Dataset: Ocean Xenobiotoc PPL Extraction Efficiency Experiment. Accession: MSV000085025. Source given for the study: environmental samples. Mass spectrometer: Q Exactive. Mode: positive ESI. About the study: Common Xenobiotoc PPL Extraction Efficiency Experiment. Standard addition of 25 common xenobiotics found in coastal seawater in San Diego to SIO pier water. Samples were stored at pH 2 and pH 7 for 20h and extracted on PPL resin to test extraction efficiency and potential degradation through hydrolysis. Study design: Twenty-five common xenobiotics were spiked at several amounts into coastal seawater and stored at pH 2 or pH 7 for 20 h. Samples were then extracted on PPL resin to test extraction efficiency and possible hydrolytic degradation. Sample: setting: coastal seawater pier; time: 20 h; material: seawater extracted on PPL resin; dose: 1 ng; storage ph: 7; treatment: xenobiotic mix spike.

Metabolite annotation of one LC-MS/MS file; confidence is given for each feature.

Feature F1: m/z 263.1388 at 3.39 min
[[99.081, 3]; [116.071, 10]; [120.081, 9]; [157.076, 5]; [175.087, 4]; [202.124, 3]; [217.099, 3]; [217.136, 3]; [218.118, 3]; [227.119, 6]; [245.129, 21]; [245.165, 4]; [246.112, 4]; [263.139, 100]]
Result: Composition C14H19N2O3+; not identified further. Estimated probability 0.99.
Peak assignments: 99.081 C6H11O+; 116.071 C5H10NO2+; 120.081 C8H10N+; 157.076 C10H9N2+; 175.087 C10H11N2O+ (loss of C4H8O2); 202.124 C13H16NO+ (loss of CH3NO2); 218.118 C13H16NO2+ (loss of CH3NO); 227.119 C14H15N2O+ (loss of 2 H2O); 245.129 C14H17N2O2+ (loss of H2O); 246.112 C14H16NO3+ (loss of NH3); 263.139 C14H19N2O3+ (precursor)

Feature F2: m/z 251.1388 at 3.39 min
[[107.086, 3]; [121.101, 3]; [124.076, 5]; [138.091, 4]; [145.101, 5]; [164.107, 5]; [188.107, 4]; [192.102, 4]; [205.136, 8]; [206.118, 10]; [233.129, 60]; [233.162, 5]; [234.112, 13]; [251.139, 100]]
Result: Composition C13H19N2O3+; not identified further. Estimated probability 1.00.
Peak assignments: 107.086 C8H11+; 124.076 C7H10NO+; 138.091 C8H12NO+; 164.107 C10H14NO+ (loss of C3H5NO2); 188.107 C12H14NO+ (loss of CH5NO2); 192.102 C11H14NO2+ (loss of C2H5NO); 206.118 C12H16NO2+ (loss of CH3NO); 233.129 C13H17N2O2+ (loss of H2O); 234.112 C13H16NO3+ (loss of NH3); 251.139 C13H19N2O3+ (precursor)

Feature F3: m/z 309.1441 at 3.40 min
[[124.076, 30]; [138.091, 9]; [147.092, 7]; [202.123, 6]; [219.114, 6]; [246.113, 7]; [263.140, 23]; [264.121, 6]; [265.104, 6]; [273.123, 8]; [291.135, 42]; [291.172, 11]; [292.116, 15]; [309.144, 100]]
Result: Composition C15H21N2O5+; not identified further. Estimated probability 0.99.
Peak assignments: 124.076 C7H10NO+; 138.091 C8H12NO+; 147.092 C9H11N2+; 202.123 C13H16NO+; 246.113 C14H16NO3+ (loss of CH5NO2); 263.140 C14H19N2O3+ (loss of CH2O2); 291.135 C15H19N2O4+ (loss of H2O); 309.144 C15H21N2O5+ (precursor)

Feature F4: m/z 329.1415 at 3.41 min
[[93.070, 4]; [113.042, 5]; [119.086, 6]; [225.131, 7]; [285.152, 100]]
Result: Ion C16H25O5S+; neutral C16H24O5S, RDBE 5; structure open.
Peak assignments: 93.070 C7H9+; 113.042 C6H9S+; 119.086 C9H11+; 225.131 C13H21OS+; 285.152 C15H25O3S+ (loss of CO2)

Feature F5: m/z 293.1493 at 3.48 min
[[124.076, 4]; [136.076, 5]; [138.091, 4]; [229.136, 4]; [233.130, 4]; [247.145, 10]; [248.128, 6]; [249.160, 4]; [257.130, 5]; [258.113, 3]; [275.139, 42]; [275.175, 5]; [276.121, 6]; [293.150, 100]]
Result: Composition C15H21N2O4+; not identified further. Estimated probability 1.00.
Peak assignments: 124.076 C7H10NO+; 136.076 C8H10NO+; 138.091 C8H12NO+; 247.145 C14H19N2O2+ (loss of CH2O2); 248.128 C14H18NO3+ (loss of CH3NO); 249.160 C14H21N2O2+ (loss of CO2); 257.130 C15H17N2O2+ (loss of 2 H2O); 258.113 C15H16NO3+ (loss of H2O + NH3); 275.139 C15H19N2O3+ (loss of H2O); 293.150 C15H21N2O4+ (precursor)
Ranked candidates for C15H20N2O4 [M+H]+: Bripiodionen, CC(C)C1OC(=C2C(=O)C(CC(N)=O)N=C2O)C=CC1C 0.08; Epiderstatin, CC1CC(C)C(O)=NC1=CC(=O)CC1CC(=O)N=C(O)C1 0.04; other 0.88

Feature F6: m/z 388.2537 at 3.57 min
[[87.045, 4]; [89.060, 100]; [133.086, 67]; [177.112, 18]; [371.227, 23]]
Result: Best structure, with high confidence: Octaethylene glycol, OCCOCCOCCOCCOCCOCCOCCOCCO (C16H34O9, [M+NH4]+). Estimated probability 0.91.
Peak assignments: 87.045 C4H7O2+; 89.060 C4H9O2+ (piece *CCOCCO); 177.112 C8H17O4+ (piece *CCOCCOCCOCCO); 371.227 C16H35O9+ (loss of NH3)
Ranked candidates for C16H34O9 [M+NH4]+: Octaethylene glycol, OCCOCCOCCOCCOCCOCCOCCOCCO 0.91; other 0.09

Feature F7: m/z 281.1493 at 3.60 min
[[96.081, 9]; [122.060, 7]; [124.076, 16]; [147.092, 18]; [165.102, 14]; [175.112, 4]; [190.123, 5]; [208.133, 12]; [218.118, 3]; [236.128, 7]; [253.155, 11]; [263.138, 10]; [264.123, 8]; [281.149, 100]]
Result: Ion formula probably C14H21N2O4+. Estimated probability 0.80.
Peak assignments: 96.081 C6H10N+; 122.060 C7H8NO+; 124.076 C7H10NO+; 147.092 C9H11N2+; 165.102 C9H13N2O+; 175.112 C12H15O+; 190.123 C12H16NO+ (loss of C2H5NO3); 208.133 C12H18NO2+ (loss of C2H3NO2); 218.118 C13H16NO2+ (loss of CH5NO2); 236.128 C13H18NO3+ (loss of CH3NO); 253.155 C13H21N2O3+ (loss of CO); 264.123 C14H18NO4+ (loss of NH3); 281.149 C14H21N2O4+ (precursor)

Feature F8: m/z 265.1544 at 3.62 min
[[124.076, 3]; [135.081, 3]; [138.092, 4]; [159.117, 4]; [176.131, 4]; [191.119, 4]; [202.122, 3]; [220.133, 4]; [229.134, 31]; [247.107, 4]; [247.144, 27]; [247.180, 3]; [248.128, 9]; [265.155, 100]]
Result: Composition C14H21N2O3+; not identified further. Estimated probability 0.98.
Peak assignments: 124.076 C7H10NO+; 135.081 C9H11O+; 138.092 C8H12NO+; 159.117 C12H15+; 176.131 C11H16N2+•; 202.122 C13H16NO+ (loss of CH5NO2); 220.133 C13H18NO2+ (loss of CH3NO); 229.134 C14H17N2O+ (loss of 2 H2O); 247.144 C14H19N2O2+ (loss of H2O); 248.128 C14H18NO3+ (loss of NH3); 265.155 C14H21N2O3+ (precursor)

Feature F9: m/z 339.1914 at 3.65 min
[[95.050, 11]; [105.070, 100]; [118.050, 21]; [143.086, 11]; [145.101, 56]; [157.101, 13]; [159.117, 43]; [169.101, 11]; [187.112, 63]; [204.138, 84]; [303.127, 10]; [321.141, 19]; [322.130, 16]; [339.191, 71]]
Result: Best formula C17H26N2O5 as [M+H]+; not identified further.
Peak assignments: 95.050 C6H7O+; 105.070 C8H9+; 118.050 C4H8NO3+; 143.086 C11H11+; 157.101 C12H13+; 159.117 C12H15+; 169.101 C13H13+; 187.112 C13H15O+; 204.138 C13H18NO+; 339.191 C17H27N2O5+ (precursor)

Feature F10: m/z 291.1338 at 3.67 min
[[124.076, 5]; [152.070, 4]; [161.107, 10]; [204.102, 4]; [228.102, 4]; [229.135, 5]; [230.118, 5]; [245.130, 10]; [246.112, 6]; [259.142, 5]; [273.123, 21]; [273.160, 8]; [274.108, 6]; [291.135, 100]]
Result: Composition C15H19N2O4+; not identified further. Estimated probability 0.99.
Peak assignments: 124.076 C7H10NO+; 152.070 C8H10NO2+; 161.107 C10H13N2+; 204.102 C12H14NO2+ (loss of C3H5NO2); 228.102 C14H14NO2+ (loss of CH5NO2); 229.135 C14H17N2O+ (loss of CH2O3); 230.118 C14H16NO2+ (loss of CH3NO2); 245.130 C14H17N2O2+ (loss of CH2O2); 273.123 C15H17N2O3+ (loss of H2O); 274.108 C15H16NO4+ (loss of NH3); 291.135 C15H19N2O4+ (precursor)

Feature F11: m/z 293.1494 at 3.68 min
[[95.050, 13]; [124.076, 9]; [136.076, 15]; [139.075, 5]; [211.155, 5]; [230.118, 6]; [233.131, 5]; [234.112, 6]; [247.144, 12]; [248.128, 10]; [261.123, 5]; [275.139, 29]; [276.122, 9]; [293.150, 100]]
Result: Ion C15H21N2O4+, likely [M+H]+ of C15H20N2O4; structure open. Estimated probability 0.72.
Peak assignments: 95.050 C6H7O+; 124.076 C7H10NO+; 136.076 C8H10NO+; 139.075 C8H11O2+; 230.118 C14H16NO2+ (loss of CH5NO2); 234.112 C13H16NO3+ (loss of C2H5NO); 247.144 C14H19N2O2+ (loss of CH2O2); 248.128 C14H18NO3+ (loss of CH3NO); 261.123 C14H17N2O3+ (loss of CH4O); 275.139 C15H19N2O3+ (loss of H2O); 293.150 C15H21N2O4+ (precursor)
Ranked candidates for C15H20N2O4 [M+H]+: Epiderstatin, CC1CC(C)C(O)=NC1=CC(=O)CC1CC(=O)N=C(O)C1 0.31; Bripiodionen, CC(C)C1OC(=C2C(=O)C(CC(N)=O)N=C2O)C=CC1C 0.17; CC1CC(C)C(O)=C(C(=N)CC2CC(=O)NC(=O)C2)C1=O 0.07; CC1(C)CC(=O)C(C(=N)CC2CC(=O)NC(=O)C2)=C(O)C1 0.05; other 0.40

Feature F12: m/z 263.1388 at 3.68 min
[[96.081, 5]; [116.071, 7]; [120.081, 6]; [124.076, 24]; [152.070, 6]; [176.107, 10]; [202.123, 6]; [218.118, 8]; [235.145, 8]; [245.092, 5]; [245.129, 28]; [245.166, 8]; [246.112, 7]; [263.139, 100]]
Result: Composition C14H19N2O3+; not identified further. Estimated probability 0.99.
Peak assignments: 96.081 C6H10N+; 116.071 C5H10NO2+; 120.081 C8H10N+; 124.076 C7H10NO+; 152.070 C8H10NO2+; 176.107 C11H14NO+ (loss of C3H5NO2); 202.123 C13H16NO+ (loss of CH3NO2); 218.118 C13H16NO2+ (loss of CH3NO); 235.145 C13H19N2O2+ (loss of CO); 245.129 C14H17N2O2+ (loss of H2O); 263.139 C14H19N2O3+ (precursor)

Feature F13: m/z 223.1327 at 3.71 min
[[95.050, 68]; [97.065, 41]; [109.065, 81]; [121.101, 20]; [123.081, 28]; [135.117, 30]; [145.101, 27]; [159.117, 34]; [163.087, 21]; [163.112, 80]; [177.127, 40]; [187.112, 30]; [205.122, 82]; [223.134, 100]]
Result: Level 3: related to the [M+H-H2O]+ ion of 2-(6-hydroxy-6-methyloctyl)-2H-furan-5-one, CCC(C)(O)CCCCCC1C=CC(=O)O1, with +O -H2 (+13.9793 Da). Ion formula C13H19O3+. The link is tentative.
Peak assignments: 95.050 C6H7O+; 97.065 C6H9O+; 109.065 C7H9O+; 135.117 C10H15+ (loss of C3H4O3); 163.112 C11H15O+ (loss of C2H4O2); 177.127 C12H17O+ (loss of CH2O2); 187.112 C13H15O+ (loss of 2 H2O); 205.122 C13H17O2+ (loss of H2O); 223.134 C13H19O3+ (precursor)

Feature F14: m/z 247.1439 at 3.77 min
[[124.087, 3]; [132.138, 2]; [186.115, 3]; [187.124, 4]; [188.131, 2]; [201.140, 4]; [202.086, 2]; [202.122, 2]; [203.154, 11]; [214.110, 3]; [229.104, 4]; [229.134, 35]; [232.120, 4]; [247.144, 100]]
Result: Composition C14H19N2O2+; not identified further. Estimated probability 0.98.
Peak assignments: 201.140 C13H17N2+ (loss of CH2O2); 202.086 C12H12NO2+ (loss of C2H7N); 202.122 C13H16NO+ (loss of CH3NO); 203.154 C13H19N2+ (loss of CO2); 229.134 C14H17N2O+ (loss of H2O); 232.120 C13H16N2O2+•; 247.144 C14H19N2O2+ (precursor)

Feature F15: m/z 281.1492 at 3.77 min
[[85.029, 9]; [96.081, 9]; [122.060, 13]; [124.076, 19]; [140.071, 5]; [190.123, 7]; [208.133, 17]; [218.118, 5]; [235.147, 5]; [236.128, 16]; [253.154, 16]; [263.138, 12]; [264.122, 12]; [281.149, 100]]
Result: Composition C14H21N2O4+; not identified further. Estimated probability 0.91.
Peak assignments: 85.029 C4H5O2+; 96.081 C6H10N+; 122.060 C7H8NO+; 124.076 C7H10NO+; 140.071 C7H10NO2+; 190.123 C12H16NO+ (loss of C2H5NO3); 208.133 C12H18NO2+ (loss of C2H3NO2); 218.118 C13H16NO2+ (loss of CH5NO2); 236.128 C13H18NO3+ (loss of CH3NO); 253.154 C13H21N2O3+ (loss of CO); 281.149 C14H21N2O4+ (precursor)

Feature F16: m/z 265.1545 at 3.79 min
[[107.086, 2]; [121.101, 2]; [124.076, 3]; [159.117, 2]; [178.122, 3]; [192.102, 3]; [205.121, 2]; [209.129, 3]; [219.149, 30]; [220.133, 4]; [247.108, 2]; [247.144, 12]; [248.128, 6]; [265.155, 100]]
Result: Composition C14H21N2O3+; not identified further. Estimated probability 0.99.
Peak assignments: 107.086 C8H11+; 124.076 C7H10NO+; 159.117 C12H15+; 178.122 C11H16NO+ (loss of C3H5NO2); 192.102 C11H14NO2+ (loss of C3H7NO); 209.129 C11H17N2O2+ (loss of C3H4O); 219.149 C13H19N2O+ (loss of CH2O2); 220.133 C13H18NO2+ (loss of CH3NO); 247.144 C14H19N2O2+ (loss of H2O); 248.128 C14H18NO3+ (loss of NH3); 265.155 C14H21N2O3+ (precursor)

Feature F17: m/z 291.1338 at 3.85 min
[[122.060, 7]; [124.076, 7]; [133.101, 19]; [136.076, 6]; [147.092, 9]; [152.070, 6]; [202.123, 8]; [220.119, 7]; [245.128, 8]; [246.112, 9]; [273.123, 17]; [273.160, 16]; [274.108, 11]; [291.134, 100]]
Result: Composition C15H19N2O4+; not identified further. Estimated probability 0.99.
Peak assignments: 122.060 C7H8NO+; 124.076 C7H10NO+; 136.076 C8H10NO+; 147.092 C9H11N2+; 152.070 C8H10NO2+; 202.123 C13H16NO+ (loss of C2H3NO3); 245.128 C14H17N2O2+ (loss of CH2O2); 246.112 C14H16NO3+ (loss of CH3NO); 273.123 C15H17N2O3+ (loss of H2O); 274.108 C15H16NO4+ (loss of NH3); 291.134 C15H19N2O4+ (precursor)

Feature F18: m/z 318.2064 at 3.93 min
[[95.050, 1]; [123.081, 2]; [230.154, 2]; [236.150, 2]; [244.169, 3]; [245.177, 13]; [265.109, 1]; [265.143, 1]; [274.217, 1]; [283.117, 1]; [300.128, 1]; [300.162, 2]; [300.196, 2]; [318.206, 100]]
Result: Composition C19H28NO3+; not identified further. Estimated probability 0.99.
Peak assignments: 95.050 C6H7O+; 230.154 C15H20NO+ (loss of C4H8O2); 244.169 C16H22NO+ (loss of C3H6O2); 245.177 C16H23NO+•; 274.217 C18H28NO+ (loss of CO2); 300.196 C19H26NO2+ (loss of H2O); 318.206 C19H28NO3+ (precursor)

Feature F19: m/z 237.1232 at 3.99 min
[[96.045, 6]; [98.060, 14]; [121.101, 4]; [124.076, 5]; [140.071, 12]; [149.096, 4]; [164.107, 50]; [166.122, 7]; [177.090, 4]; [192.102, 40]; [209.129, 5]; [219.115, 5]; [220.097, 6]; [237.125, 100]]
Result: Composition C12H17N2O3+; not identified further. Estimated probability 1.00.
Peak assignments: 96.045 C5H6NO+; 98.060 C5H8NO+; 124.076 C7H10NO+; 140.071 C7H10NO2+ (loss of C5H7NO); 149.096 C10H13O+ (loss of C2H4N2O2); 164.107 C10H14NO+ (loss of C2H3NO2); 166.122 C10H16NO+ (loss of C2HNO2); 192.102 C11H14NO2+ (loss of CH3NO); 209.129 C11H17N2O2+ (loss of CO); 220.097 C12H14NO3+ (loss of NH3); 237.125 C12H17N2O3+ (precursor)

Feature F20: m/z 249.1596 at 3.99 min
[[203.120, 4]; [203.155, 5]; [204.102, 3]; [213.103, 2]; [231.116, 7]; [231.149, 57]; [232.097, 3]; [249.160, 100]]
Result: Composition C14H21N2O2+; not identified further. Estimated probability 0.97.
Peak assignments: 203.155 C13H19N2+ (loss of CH2O2); 204.102 C12H14NO2+ (loss of C2H7N); 231.149 C14H19N2O+ (loss of H2O); 249.160 C14H21N2O2+ (precursor)

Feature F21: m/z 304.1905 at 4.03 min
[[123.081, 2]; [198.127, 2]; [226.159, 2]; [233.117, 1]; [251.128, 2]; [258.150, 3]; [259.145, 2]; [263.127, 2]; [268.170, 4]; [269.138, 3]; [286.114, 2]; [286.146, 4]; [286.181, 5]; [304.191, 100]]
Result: Composition C18H26NO3+; not identified further. Estimated probability 0.99.
Peak assignments: 226.159 C16H20N+ (loss of C2H6O3); 233.117 C14H17O3+ (loss of C4H9N); 258.150 C16H20NO2+ (loss of C2H6O); 268.170 C18H22NO+ (loss of 2 H2O); 286.181 C18H24NO2+ (loss of H2O); 304.191 C18H26NO3+ (precursor)

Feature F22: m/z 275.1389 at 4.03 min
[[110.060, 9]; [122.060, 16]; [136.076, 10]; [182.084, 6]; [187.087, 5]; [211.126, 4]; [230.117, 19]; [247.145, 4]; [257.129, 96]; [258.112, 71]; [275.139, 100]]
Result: Composition C15H19N2O3+; not identified further. Estimated probability 0.99.
Peak assignments: 110.060 C6H8NO+; 122.060 C7H8NO+; 136.076 C8H10NO+; 187.087 C11H11N2O+ (loss of C4H8O2); 230.117 C14H16NO2+ (loss of CH3NO); 247.145 C14H19N2O2+ (loss of CO); 257.129 C15H17N2O2+ (loss of H2O); 258.112 C15H16NO3+ (loss of NH3); 275.139 C15H19N2O3+ (precursor)

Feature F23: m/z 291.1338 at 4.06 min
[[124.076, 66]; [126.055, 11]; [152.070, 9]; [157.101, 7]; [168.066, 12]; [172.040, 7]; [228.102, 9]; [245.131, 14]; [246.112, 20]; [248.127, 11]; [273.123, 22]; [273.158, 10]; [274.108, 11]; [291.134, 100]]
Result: Composition C15H19N2O4+; not identified further. Estimated probability 0.99.
Peak assignments: 124.076 C7H10NO+; 126.055 C6H8NO2+; 152.070 C8H10NO2+; 157.101 C12H13+; 168.066 C8H10NO3+; 172.040 C10H6NO2+; 228.102 C14H14NO2+ (loss of CH5NO2); 246.112 C14H16NO3+ (loss of CH3NO); 273.123 C15H17N2O3+ (loss of H2O); 274.108 C15H16NO4+ (loss of NH3); 291.134 C15H19N2O4+ (precursor)

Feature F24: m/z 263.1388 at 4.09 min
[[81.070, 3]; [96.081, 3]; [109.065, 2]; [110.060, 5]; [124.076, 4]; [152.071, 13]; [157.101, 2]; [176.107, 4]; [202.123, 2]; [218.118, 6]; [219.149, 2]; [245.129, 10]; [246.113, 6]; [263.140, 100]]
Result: Composition C14H19N2O3+; not identified further. Estimated probability 0.96.
Peak assignments: 81.070 C6H9+; 96.081 C6H10N+; 109.065 C7H9O+; 110.060 C6H8NO+; 124.076 C7H10NO+; 152.071 C8H10NO2+; 157.101 C12H13+; 176.107 C11H14NO+ (loss of C3H5NO2); 202.123 C13H16NO+ (loss of CH3NO2); 218.118 C13H16NO2+ (loss of CH3NO); 219.149 C13H19N2O+ (loss of CO2); 245.129 C14H17N2O2+ (loss of H2O); 246.113 C14H16NO3+ (loss of NH3); 263.140 C14H19N2O3+ (precursor)

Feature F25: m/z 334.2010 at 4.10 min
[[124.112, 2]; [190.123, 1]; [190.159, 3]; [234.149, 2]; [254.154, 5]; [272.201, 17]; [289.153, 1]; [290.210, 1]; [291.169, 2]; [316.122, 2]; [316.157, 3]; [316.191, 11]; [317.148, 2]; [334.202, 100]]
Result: Ion C19H28NO4+, likely [M+H]+ of C19H27NO4; structure open. Estimated probability 0.77.
Peak assignments: 124.112 C8H14N+; 190.123 C12H16NO+; 190.159 C13H20N+; 234.149 C14H20NO2+; 254.154 C17H20NO+ (loss of C2H8O3); 272.201 C18H26NO+ (loss of CH2O3); 316.191 C19H26NO3+ (loss of H2O); 334.202 C19H28NO4+ (precursor)

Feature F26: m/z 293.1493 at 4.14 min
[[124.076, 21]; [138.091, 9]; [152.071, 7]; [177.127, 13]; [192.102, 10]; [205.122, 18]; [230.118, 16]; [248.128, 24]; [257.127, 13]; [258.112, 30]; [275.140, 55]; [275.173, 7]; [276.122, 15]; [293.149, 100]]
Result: Composition C15H21N2O4+; not identified further. Estimated probability 0.99.
Peak assignments: 124.076 C7H10NO+; 138.091 C8H12NO+; 152.071 C8H10NO2+; 177.127 C12H17O+; 192.102 C11H14NO2+; 205.122 C13H17O2+ (loss of C2H4N2O2); 230.118 C14H16NO2+ (loss of CH5NO2); 248.128 C14H18NO3+ (loss of CH3NO); 258.112 C15H16NO3+ (loss of H2O + NH3); 275.140 C15H19N2O3+ (loss of H2O); 293.149 C15H21N2O4+ (precursor)
Ranked candidates for C15H20N2O4 [M+H]+: Bripiodionen, CC(C)C1OC(=C2C(=O)C(CC(N)=O)N=C2O)C=CC1C 0.18; Epiderstatin, CC1CC(C)C(O)=NC1=CC(=O)CC1CC(=O)N=C(O)C1 0.12; CC1CC(C)C(O)=C(C(=N)CC2CC(=O)NC(=O)C2)C1=O 0.03; other 0.67

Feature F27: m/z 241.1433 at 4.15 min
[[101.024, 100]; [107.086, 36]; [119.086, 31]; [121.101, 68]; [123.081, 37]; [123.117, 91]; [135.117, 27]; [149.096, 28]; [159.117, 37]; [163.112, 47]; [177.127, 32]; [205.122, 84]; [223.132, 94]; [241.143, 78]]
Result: Ion C13H21O4+, likely [M+H]+ of C13H20O4; structure open. Estimated probability 0.91.
Peak assignments: 101.024 C4H5O3+; 107.086 C8H11+; 119.086 C9H11+; 123.117 C9H15+; 135.117 C10H15+; 149.096 C10H13O+ (loss of C3H8O3); 159.117 C12H15+ (loss of CH6O4); 163.112 C11H15O+ (loss of C2H6O3); 177.127 C12H17O+ (loss of CH2O2 + H2O); 205.122 C13H17O2+ (loss of 2 H2O); 223.132 C13H19O3+ (loss of H2O); 241.143 C13H21O4+ (precursor)

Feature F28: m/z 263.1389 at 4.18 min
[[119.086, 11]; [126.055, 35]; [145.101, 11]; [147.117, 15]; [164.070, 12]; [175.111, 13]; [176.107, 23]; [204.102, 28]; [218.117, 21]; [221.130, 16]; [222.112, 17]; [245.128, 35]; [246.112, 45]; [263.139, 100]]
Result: Composition C14H19N2O3+; not identified further. Estimated probability 1.00.
Peak assignments: 119.086 C9H11+; 126.055 C6H8NO2+; 147.117 C11H15+; 164.070 C9H10NO2+ (loss of C5H9NO); 175.111 C12H15O+ (loss of C2H4N2O2); 176.107 C11H14NO+ (loss of C3H5NO2); 204.102 C12H14NO2+ (loss of C2H5NO); 218.117 C13H16NO2+ (loss of CH3NO); 222.112 C12H16NO3+ (loss of C2H3N); 246.112 C14H16NO3+ (loss of NH3); 263.139 C14H19N2O3+ (precursor)

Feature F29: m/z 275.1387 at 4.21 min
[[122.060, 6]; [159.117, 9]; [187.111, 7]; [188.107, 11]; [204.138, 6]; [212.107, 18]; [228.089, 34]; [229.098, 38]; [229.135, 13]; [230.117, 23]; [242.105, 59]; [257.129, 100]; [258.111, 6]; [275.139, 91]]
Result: Composition C15H19N2O3+; not identified further. Estimated probability 0.99.
Peak assignments: 122.060 C7H8NO+; 159.117 C12H15+; 187.111 C13H15O+ (loss of C2H4N2O2); 188.107 C12H14NO+ (loss of C3H5NO2); 204.138 C13H18NO+ (loss of C2HNO2); 212.107 C14H14NO+ (loss of CH5NO2); 228.089 C13H12N2O2+•; 229.098 C13H13N2O2+ (loss of C2H6O); 229.135 C14H17N2O+ (loss of CH2O2); 230.117 C14H16NO2+ (loss of CH3NO); 242.105 C14H14N2O2+•; 257.129 C15H17N2O2+ (loss of H2O); 275.139 C15H19N2O3+ (precursor)

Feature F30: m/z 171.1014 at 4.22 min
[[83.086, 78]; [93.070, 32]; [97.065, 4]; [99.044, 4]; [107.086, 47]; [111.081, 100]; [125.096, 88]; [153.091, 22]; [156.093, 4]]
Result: Ion C9H15O3+, likely [M+H]+ of C9H14O3; structure open. Estimated probability 0.92.
Peak assignments: 83.086 C6H11+ (loss of C3H4O3); 93.070 C7H9+ (loss of C2H6O3); 97.065 C6H9O+ (loss of C3H6O2); 99.044 C5H7O2+ (loss of C4H8O); 107.086 C8H11+ (loss of CH2O2 + H2O); 111.081 C7H11O+ (loss of C2H4O2); 125.096 C8H13O+ (loss of CH2O2); 153.091 C9H13O2+ (loss of H2O)

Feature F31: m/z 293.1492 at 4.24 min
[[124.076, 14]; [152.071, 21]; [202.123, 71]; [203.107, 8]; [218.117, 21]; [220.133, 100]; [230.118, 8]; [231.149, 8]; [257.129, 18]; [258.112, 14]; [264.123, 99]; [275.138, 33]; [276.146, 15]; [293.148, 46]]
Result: Ion C15H21N2O4+, likely [M+H]+ of C15H20N2O4; structure open. Estimated probability 0.88.
Peak assignments: 124.076 C7H10NO+; 152.071 C8H10NO2+; 202.123 C13H16NO+ (loss of C2H5NO3); 203.107 C13H15O2+ (loss of C2H6N2O2); 218.117 C13H16NO2+ (loss of C2H5NO2); 220.133 C13H18NO2+ (loss of C2H3NO2); 230.118 C14H16NO2+ (loss of CH5NO2); 231.149 C14H19N2O+ (loss of CH2O3); 257.129 C15H17N2O2+ (loss of 2 H2O); 258.112 C15H16NO3+ (loss of H2O + NH3); 264.123 C14H18NO4+ (loss of CH3N); 293.148 C15H21N2O4+ (precursor)

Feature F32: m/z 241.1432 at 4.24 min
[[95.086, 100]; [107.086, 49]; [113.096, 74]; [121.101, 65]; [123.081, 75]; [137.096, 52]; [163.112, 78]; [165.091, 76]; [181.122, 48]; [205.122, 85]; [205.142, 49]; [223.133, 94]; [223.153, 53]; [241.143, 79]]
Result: Ion C13H21O4+, likely [M+H]+ of C13H20O4; structure open. Estimated probability 0.84.
Peak assignments: 95.086 C7H11+; 107.086 C8H11+; 113.096 C7H13O+; 137.096 C9H13O+; 163.112 C11H15O+ (loss of C2H6O3); 165.091 C10H13O2+ (loss of C3H8O2); 181.122 C11H17O2+ (loss of C2H4O2); 205.122 C13H17O2+ (loss of 2 H2O); 223.133 C13H19O3+ (loss of H2O); 241.143 C13H21O4+ (precursor)

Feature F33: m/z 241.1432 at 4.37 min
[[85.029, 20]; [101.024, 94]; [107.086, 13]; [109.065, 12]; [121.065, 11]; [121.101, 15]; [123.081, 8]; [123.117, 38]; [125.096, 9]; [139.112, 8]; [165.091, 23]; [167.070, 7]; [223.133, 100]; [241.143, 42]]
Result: Ion C13H21O4+, likely [M+H]+ of C13H20O4; structure open. Estimated probability 0.95.
Peak assignments: 85.029 C4H5O2+; 101.024 C4H5O3+; 107.086 C8H11+; 109.065 C7H9O+; 121.065 C8H9O+; 123.117 C9H15+; 125.096 C8H13O+; 139.112 C9H15O+; 165.091 C10H13O2+ (loss of C3H8O2); 167.070 C9H11O3+ (loss of C4H10O); 223.133 C13H19O3+ (loss of H2O); 241.143 C13H21O4+ (precursor)
